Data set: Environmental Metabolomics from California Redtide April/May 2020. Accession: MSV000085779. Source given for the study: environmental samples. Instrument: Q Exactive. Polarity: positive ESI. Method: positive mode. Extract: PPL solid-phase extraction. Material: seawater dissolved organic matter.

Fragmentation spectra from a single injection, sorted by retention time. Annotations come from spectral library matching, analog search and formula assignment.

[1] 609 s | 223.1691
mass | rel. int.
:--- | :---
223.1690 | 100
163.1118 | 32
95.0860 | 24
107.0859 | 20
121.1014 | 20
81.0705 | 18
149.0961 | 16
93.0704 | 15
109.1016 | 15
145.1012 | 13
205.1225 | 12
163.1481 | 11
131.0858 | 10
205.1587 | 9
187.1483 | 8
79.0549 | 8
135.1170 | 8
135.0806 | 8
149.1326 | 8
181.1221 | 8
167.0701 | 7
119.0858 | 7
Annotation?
Ion formula C14H23O2+; adduct and structure open. (p = 1.00).
Peak assignments: 79.0549 C6H7+ | 81.0705 C6H9+ | 93.0704 C7H9+ | 95.0860 C7H11+ | 107.0859 C8H11+ | 109.1016 C8H13+ | 119.0858 C9H11+ | 135.1170 C10H15+ | 149.0961 C10H13O+ | 149.1326 C11H17+ | 163.1118 C11H15O+ | 163.1481 C12H19+ | 181.1221 C11H17O2+ | 187.1483 C14H19+ | 205.1587 C14H21O+ | 223.1690 C14H23O2+ (precursor)

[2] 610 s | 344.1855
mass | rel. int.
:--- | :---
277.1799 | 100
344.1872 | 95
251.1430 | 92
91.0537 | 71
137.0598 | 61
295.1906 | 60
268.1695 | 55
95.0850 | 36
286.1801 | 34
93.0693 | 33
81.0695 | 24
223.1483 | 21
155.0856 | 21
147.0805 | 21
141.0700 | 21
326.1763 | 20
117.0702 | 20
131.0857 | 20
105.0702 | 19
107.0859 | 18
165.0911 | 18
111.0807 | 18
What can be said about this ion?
Ion formula C20H26NO4+; adduct and structure open. (p = 0.98).
Peak assignments: 81.0695 C6H9+ | 91.0537 C7H7+ | 93.0693 C7H9+ | 95.0850 C7H11+ | 105.0702 C8H9+ | 107.0859 C8H11+ | 111.0807 C7H11O+ | 117.0702 C9H9+ | 137.0598 C8H9O2+ | 141.0700 C11H9+ | 147.0805 C10H11O+ | 155.0856 C12H11+ | 165.0911 C10H13O2+ | 223.1483 C17H19+ | 251.1430 C18H19O+ | 268.1695 C18H22NO+ | 277.1799 C17H25O3+ | 286.1801 C18H24NO2+ | 326.1763 C20H24NO3+ | 344.1872 C20H26NO4+ (precursor)

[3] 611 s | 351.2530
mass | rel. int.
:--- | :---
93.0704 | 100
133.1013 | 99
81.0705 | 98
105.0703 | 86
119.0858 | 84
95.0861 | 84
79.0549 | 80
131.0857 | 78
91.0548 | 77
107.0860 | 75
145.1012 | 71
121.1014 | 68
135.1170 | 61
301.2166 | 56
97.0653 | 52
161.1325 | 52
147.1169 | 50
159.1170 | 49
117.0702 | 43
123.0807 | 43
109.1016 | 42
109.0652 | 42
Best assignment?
Ion formula C21H35O4+; adduct and structure open. (p = 1.00).
Peak assignments: 79.0549 C6H7+ | 81.0705 C6H9+ | 91.0548 C7H7+ | 93.0704 C7H9+ | 95.0861 C7H11+ | 97.0653 C6H9O+ | 105.0703 C8H9+ | 107.0860 C8H11+ | 109.0652 C7H9O+ | 109.1016 C8H13+ | 117.0702 C9H9+ | 119.0858 C9H11+ | 135.1170 C10H15+ | 147.1169 C11H15+ | 159.1170 C12H15+ | 161.1325 C12H17+ | 301.2166 C20H29O2+

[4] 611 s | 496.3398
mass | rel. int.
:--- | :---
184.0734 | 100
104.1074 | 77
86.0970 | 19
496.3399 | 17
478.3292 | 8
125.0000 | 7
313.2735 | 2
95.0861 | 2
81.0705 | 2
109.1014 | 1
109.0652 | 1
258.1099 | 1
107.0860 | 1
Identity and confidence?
Fragments are those of a lysophosphatidylcholine. Mass fits LPC 16:0, C24H50NO7P, as [M+H]+. Branching and the place of the chain on the backbone are not determined.
Peak assignments: 86.0970 C5H12N+ | 104.1074 C5H14NO+ | 125.0000 C2H6O4P+ | 184.0734 C5H15NO4P+ | 478.3292 C24H49NO6P+ | 496.3399 C24H51NO7P+ (precursor)

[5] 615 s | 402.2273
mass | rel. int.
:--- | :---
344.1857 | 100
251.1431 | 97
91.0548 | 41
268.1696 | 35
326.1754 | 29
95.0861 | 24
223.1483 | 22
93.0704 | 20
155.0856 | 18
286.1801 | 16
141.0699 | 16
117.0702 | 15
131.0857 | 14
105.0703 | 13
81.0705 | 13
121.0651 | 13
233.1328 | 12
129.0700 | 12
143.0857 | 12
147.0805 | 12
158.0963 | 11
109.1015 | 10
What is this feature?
Ion formula C23H32NO5+; adduct and structure open. (p = 0.95).
Peak assignments: 81.0705 C6H9+ | 91.0548 C7H7+ | 93.0704 C7H9+ | 95.0861 C7H11+ | 105.0703 C8H9+ | 109.1015 C8H13+ | 117.0702 C9H9+ | 121.0651 C8H9O+ | 129.0700 C10H9+ | 141.0699 C11H9+ | 143.0857 C11H11+ | 147.0805 C10H11O+ | 155.0856 C12H11+ | 158.0963 C11H12N+ | 223.1483 C17H19+ | 251.1431 C18H19O+ | 268.1696 C18H22NO+ | 286.1801 C18H24NO2+ | 326.1754 C20H24NO3+ | 344.1857 C20H26NO4+

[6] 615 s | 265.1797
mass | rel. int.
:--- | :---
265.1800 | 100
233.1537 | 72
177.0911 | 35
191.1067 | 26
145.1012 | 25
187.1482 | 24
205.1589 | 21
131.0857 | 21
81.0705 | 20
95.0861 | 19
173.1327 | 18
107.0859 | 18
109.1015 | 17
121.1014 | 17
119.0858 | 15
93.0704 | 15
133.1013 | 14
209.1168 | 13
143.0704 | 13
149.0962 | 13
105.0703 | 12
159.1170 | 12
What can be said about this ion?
Ion formula C16H25O3+; adduct and structure open. (p = 1.00).
Peak assignments: 81.0705 C6H9+ | 93.0704 C7H9+ | 95.0861 C7H11+ | 105.0703 C8H9+ | 107.0859 C8H11+ | 109.1015 C8H13+ | 119.0858 C9H11+ | 143.0704 C7H11O3+ | 149.0962 C10H13O+ | 159.1170 C12H15+ | 173.1327 C13H17+ | 177.0911 C11H13O2+ | 187.1482 C14H19+ | 191.1067 C12H15O2+ | 205.1589 C14H21O+ | 209.1168 C12H17O3+ | 233.1537 C15H21O2+ | 265.1800 C16H25O3+ (precursor)

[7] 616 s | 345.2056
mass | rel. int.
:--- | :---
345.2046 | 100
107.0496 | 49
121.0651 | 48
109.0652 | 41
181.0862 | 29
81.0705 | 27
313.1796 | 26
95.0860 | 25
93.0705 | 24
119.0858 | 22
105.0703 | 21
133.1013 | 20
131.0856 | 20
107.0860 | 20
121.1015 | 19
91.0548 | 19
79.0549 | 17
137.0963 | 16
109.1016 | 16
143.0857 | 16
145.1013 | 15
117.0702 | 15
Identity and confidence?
Ion formula C21H29O4+; adduct and structure open. (p = 1.00).
Peak assignments: 79.0549 C6H7+ | 81.0705 C6H9+ | 91.0548 C7H7+ | 93.0705 C7H9+ | 95.0860 C7H11+ | 105.0703 C8H9+ | 107.0496 C7H7O+ | 107.0860 C8H11+ | 109.0652 C7H9O+ | 109.1016 C8H13+ | 117.0702 C9H9+ | 119.0858 C9H11+ | 121.0651 C8H9O+ | 137.0963 C9H13O+ | 143.0857 C11H11+ | 181.0862 C10H13O3+ | 313.1796 C20H25O3+ | 345.2046 C21H29O4+ (precursor)

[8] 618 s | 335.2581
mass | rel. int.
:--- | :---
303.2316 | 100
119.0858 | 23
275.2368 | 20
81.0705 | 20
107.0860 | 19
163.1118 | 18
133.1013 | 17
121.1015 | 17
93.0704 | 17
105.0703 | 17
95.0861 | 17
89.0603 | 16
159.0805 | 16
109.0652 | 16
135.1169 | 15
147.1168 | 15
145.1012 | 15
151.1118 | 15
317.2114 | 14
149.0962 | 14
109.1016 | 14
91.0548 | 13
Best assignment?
Ion C21H35O3+, likely [M+H]+ of C21H34O3; structure open. (p = 0.85).
Peak assignments: 81.0705 C6H9+ | 91.0548 C7H7+ | 93.0704 C7H9+ | 95.0861 C7H11+ | 105.0703 C8H9+ | 107.0860 C8H11+ | 109.0652 C7H9O+ | 109.1016 C8H13+ | 119.0858 C9H11+ | 135.1169 C10H15+ | 147.1168 C11H15+ | 149.0962 C10H13O+ | 151.1118 C10H15O+ | 159.0805 C11H11O+ | 163.1118 C11H15O+ | 275.2368 C19H31O+ | 303.2316 C20H31O2+

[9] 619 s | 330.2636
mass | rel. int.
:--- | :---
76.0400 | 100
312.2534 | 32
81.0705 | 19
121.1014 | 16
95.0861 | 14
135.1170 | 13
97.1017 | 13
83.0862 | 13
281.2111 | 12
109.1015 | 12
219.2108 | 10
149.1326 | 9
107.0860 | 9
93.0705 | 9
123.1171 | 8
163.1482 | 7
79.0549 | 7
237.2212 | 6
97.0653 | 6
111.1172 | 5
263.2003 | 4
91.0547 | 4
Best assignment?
[M+H]+ of 3-hydroxyhexadecanoyl glycine (C18H35NO4); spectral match. CCCCCCCCCCCCCC(O)CC(=O)NCC(=O)O The spectrum does not place double bonds or branches. Compound class: Carboxylic acids and derivatives.
Peak assignments: 76.0400 C2H6NO2+ | 79.0549 C6H7+ | 81.0705 C6H9+ | 83.0862 C6H11+ | 93.0705 C7H9+ | 95.0861 C7H11+ | 97.0653 C6H9O+ | 97.1017 C7H13+ | 107.0860 C8H11+ | 109.1015 C8H13+ | 111.1172 C8H15+ | 123.1171 C9H15+ | 135.1170 C10H15+ | 149.1326 C11H17+ | 163.1482 C12H19+ | 219.2108 C16H27+ | 237.2212 C16H29O+ | 312.2534 C18H34NO3+

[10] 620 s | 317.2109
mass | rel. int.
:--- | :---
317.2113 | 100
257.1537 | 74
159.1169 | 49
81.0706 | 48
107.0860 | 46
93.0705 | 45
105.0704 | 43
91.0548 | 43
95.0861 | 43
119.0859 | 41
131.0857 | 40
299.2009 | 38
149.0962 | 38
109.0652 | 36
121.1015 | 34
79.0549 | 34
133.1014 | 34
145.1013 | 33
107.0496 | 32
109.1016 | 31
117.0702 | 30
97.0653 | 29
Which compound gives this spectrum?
Ion formula C20H29O3+; adduct and structure open. (p = 1.00).
Peak assignments: 79.0549 C6H7+ | 81.0706 C6H9+ | 91.0548 C7H7+ | 93.0705 C7H9+ | 95.0861 C7H11+ | 97.0653 C6H9O+ | 105.0704 C8H9+ | 107.0496 C7H7O+ | 107.0860 C8H11+ | 109.0652 C7H9O+ | 109.1016 C8H13+ | 117.0702 C9H9+ | 119.0859 C9H11+ | 149.0962 C10H13O+ | 159.1169 C12H15+ | 257.1537 C17H21O2+ | 299.2009 C20H27O2+ | 317.2113 C20H29O3+ (precursor)

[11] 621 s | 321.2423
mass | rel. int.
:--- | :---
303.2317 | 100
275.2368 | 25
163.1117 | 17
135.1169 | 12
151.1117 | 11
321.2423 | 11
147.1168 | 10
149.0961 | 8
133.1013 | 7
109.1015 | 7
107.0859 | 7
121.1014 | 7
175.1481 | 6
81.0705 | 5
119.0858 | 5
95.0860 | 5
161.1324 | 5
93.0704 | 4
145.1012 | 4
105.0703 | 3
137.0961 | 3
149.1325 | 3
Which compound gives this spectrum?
Ion C20H33O3+, likely [M+H]+ of C20H32O3; structure open. (p = 0.90).
Ranked candidates for C20H32O3 [M+H]+: 12,15-Epoxy-13,14-dimethyloctadeca-12,14,16-trienoic acid, CC=Cc1oc(CCCCCCCCCCC(=O)O)c(C)c1C, p=35% | 6-Oxocativic acid, CC1=CC(=O)C2C(C)(C)CCCC2(C)C1CCC(C)CC(=O)O, p=6% | other, p=59%
Peak assignments: 81.0705 C6H9+ | 93.0704 C7H9+ | 95.0860 C7H11+ | 107.0859 C8H11+ | 109.1015 C8H13+ | 119.0858 C9H11+ | 135.1169 C10H15+ | 147.1168 C11H15+ | 149.0961 C10H13O+ | 151.1117 C10H15O+ | 161.1324 C12H17+ | 163.1117 C11H15O+ | 175.1481 C13H19+ | 275.2368 C19H31O+ | 303.2317 C20H31O2+ | 321.2423 C20H33O3+ (precursor)

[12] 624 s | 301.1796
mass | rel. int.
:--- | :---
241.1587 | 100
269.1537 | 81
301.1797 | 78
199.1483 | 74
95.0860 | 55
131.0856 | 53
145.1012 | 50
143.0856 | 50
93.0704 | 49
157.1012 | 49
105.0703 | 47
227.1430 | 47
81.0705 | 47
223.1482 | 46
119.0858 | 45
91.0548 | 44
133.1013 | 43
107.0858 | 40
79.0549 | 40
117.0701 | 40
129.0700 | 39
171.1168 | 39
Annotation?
Ion formula C19H25O3+; adduct and structure open. (p = 1.00).
Peak assignments: 79.0549 C6H7+ | 81.0705 C6H9+ | 91.0548 C7H7+ | 93.0704 C7H9+ | 95.0860 C7H11+ | 105.0703 C8H9+ | 107.0858 C8H11+ | 117.0701 C9H9+ | 119.0858 C9H11+ | 129.0700 C10H9+ | 143.0856 C11H11+ | 157.1012 C12H13+ | 171.1168 C13H15+ | 199.1483 C15H19+ | 223.1482 C17H19+ | 227.1430 C16H19O+ | 241.1587 C17H21O+ | 269.1537 C18H21O2+ | 301.1797 C19H25O3+ (precursor)

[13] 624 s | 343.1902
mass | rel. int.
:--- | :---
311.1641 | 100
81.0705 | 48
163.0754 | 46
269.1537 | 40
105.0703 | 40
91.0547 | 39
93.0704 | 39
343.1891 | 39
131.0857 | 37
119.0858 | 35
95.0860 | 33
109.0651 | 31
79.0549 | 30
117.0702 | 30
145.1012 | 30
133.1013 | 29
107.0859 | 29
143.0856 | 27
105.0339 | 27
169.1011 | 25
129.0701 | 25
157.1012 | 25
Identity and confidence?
Ion formula C21H27O4+; adduct and structure open. (p = 1.00).
Peak assignments: 79.0549 C6H7+ | 81.0705 C6H9+ | 91.0547 C7H7+ | 93.0704 C7H9+ | 95.0860 C7H11+ | 105.0339 C7H5O+ | 105.0703 C8H9+ | 107.0859 C8H11+ | 109.0651 C7H9O+ | 117.0702 C9H9+ | 119.0858 C9H11+ | 129.0701 C10H9+ | 143.0856 C11H11+ | 157.1012 C12H13+ | 163.0754 C10H11O2+ | 169.1011 C13H13+ | 269.1537 C18H21O2+ | 311.1641 C20H23O3+ | 343.1891 C21H27O4+ (precursor)

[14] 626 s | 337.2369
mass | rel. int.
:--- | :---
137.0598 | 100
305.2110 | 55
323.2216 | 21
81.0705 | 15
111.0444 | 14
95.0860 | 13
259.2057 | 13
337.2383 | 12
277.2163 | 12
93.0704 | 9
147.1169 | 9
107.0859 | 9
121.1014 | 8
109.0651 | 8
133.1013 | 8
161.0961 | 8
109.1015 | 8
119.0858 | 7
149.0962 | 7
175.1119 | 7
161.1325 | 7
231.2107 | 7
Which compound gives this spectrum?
Ion formula C20H33O4+; adduct and structure open. (p = 1.00).
Peak assignments: 81.0705 C6H9+ | 93.0704 C7H9+ | 95.0860 C7H11+ | 107.0859 C8H11+ | 109.0651 C7H9O+ | 109.1015 C8H13+ | 111.0444 C6H7O2+ | 119.0858 C9H11+ | 137.0598 C8H9O2+ | 147.1169 C11H15+ | 149.0962 C10H13O+ | 161.0961 C11H13O+ | 161.1325 C12H17+ | 175.1119 C12H15O+ | 231.2107 C17H27+ | 259.2057 C18H27O+ | 277.2163 C18H29O2+ | 305.2110 C19H29O3+ | 323.2216 C19H31O4+ | 337.2383 C20H33O4+ (precursor)

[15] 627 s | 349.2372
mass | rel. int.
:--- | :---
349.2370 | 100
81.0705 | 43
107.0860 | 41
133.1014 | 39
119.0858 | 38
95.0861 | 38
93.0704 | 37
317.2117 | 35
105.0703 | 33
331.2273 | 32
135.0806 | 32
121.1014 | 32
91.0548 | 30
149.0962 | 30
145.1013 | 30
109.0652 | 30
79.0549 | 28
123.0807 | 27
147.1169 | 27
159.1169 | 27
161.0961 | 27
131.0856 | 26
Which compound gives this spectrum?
Ion formula C21H33O4+; adduct and structure open. (p = 1.00).
Peak assignments: 79.0549 C6H7+ | 81.0705 C6H9+ | 91.0548 C7H7+ | 93.0704 C7H9+ | 95.0861 C7H11+ | 105.0703 C8H9+ | 107.0860 C8H11+ | 109.0652 C7H9O+ | 119.0858 C9H11+ | 147.1169 C11H15+ | 149.0962 C10H13O+ | 159.1169 C12H15+ | 161.0961 C11H13O+ | 317.2117 C20H29O3+ | 331.2273 C21H31O3+ | 349.2370 C21H33O4+ (precursor)

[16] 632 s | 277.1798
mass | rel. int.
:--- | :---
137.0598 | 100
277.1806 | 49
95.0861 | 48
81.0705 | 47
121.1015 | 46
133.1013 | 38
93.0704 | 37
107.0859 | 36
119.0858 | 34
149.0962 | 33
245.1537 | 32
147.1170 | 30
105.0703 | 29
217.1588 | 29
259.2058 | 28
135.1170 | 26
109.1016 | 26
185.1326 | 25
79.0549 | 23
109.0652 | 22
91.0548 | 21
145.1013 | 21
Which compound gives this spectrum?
Ion formula C17H25O3+; adduct and structure open. (p = 1.00).
Peak assignments: 79.0549 C6H7+ | 81.0705 C6H9+ | 91.0548 C7H7+ | 93.0704 C7H9+ | 95.0861 C7H11+ | 105.0703 C8H9+ | 107.0859 C8H11+ | 109.0652 C7H9O+ | 109.1016 C8H13+ | 119.0858 C9H11+ | 135.1170 C10H15+ | 137.0598 C8H9O2+ | 147.1170 C11H15+ | 149.0962 C10H13O+ | 185.1326 C14H17+ | 217.1588 C15H21O+ | 245.1537 C16H21O2+ | 277.1806 C17H25O3+ (precursor)

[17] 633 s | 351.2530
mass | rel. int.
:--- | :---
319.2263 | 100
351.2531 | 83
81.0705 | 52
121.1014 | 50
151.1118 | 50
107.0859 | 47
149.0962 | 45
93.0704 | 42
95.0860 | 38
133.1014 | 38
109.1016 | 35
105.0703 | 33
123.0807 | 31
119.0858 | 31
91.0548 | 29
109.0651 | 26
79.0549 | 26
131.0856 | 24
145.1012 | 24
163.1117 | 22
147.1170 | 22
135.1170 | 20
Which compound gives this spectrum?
Ion C21H35O4+, likely [M+H]+ of C21H34O4; structure open. (p = 0.71).
Peak assignments: 79.0549 C6H7+ | 81.0705 C6H9+ | 91.0548 C7H7+ | 93.0704 C7H9+ | 95.0860 C7H11+ | 105.0703 C8H9+ | 107.0859 C8H11+ | 109.0651 C7H9O+ | 109.1016 C8H13+ | 119.0858 C9H11+ | 135.1170 C10H15+ | 147.1170 C11H15+ | 149.0962 C10H13O+ | 151.1118 C10H15O+ | 163.1117 C11H15O+ | 319.2263 C20H31O3+ | 351.2531 C21H35O4+ (precursor)

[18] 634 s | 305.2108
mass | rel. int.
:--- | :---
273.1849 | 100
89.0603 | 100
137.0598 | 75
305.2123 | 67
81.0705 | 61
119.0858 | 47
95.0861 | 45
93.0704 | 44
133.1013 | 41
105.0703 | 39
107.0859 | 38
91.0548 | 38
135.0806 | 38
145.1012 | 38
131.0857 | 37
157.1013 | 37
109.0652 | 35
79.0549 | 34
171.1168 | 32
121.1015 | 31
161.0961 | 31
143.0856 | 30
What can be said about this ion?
Ion formula C19H29O3+; adduct and structure open. (p = 1.00).
Peak assignments: 79.0549 C6H7+ | 81.0705 C6H9+ | 91.0548 C7H7+ | 93.0704 C7H9+ | 95.0861 C7H11+ | 105.0703 C8H9+ | 107.0859 C8H11+ | 109.0652 C7H9O+ | 119.0858 C9H11+ | 137.0598 C8H9O2+ | 143.0856 C11H11+ | 157.1013 C12H13+ | 161.0961 C11H13O+ | 171.1168 C13H15+ | 273.1849 C18H25O2+ | 305.2123 C19H29O3+ (precursor)

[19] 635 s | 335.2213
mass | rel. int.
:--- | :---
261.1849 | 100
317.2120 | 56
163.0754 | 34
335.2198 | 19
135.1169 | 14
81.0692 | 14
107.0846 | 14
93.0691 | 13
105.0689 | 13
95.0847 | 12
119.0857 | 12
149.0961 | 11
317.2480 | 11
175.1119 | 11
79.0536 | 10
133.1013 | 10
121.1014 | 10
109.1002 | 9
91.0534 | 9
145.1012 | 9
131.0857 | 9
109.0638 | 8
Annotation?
Ion formula C20H31O4+; adduct and structure open. (p = 1.00).
Peak assignments: 79.0536 C6H7+ | 81.0692 C6H9+ | 91.0534 C7H7+ | 93.0691 C7H9+ | 95.0847 C7H11+ | 119.0857 C9H11+ | 135.1169 C10H15+ | 149.0961 C10H13O+ | 163.0754 C10H11O2+ | 175.1119 C12H15O+ | 261.1849 C17H25O2+ | 317.2120 C20H29O3+ | 335.2198 C20H31O4+ (precursor)

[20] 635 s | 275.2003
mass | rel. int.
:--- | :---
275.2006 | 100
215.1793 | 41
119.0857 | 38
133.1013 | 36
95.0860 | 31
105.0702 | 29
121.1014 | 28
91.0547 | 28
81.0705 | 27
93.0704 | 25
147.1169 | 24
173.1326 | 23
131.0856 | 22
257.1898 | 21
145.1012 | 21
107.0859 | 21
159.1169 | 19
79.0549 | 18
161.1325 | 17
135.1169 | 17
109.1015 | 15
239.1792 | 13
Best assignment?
Ion formula C18H27O2+; adduct and structure open. (p = 1.00).
Peak assignments: 79.0549 C6H7+ | 81.0705 C6H9+ | 91.0547 C7H7+ | 93.0704 C7H9+ | 95.0860 C7H11+ | 105.0702 C8H9+ | 107.0859 C8H11+ | 109.1015 C8H13+ | 119.0857 C9H11+ | 135.1169 C10H15+ | 147.1169 C11H15+ | 159.1169 C12H15+ | 161.1325 C12H17+ | 173.1326 C13H17+ | 215.1793 C16H23+ | 239.1792 C18H23+ | 257.1898 C18H25O+ | 275.2006 C18H27O2+ (precursor)
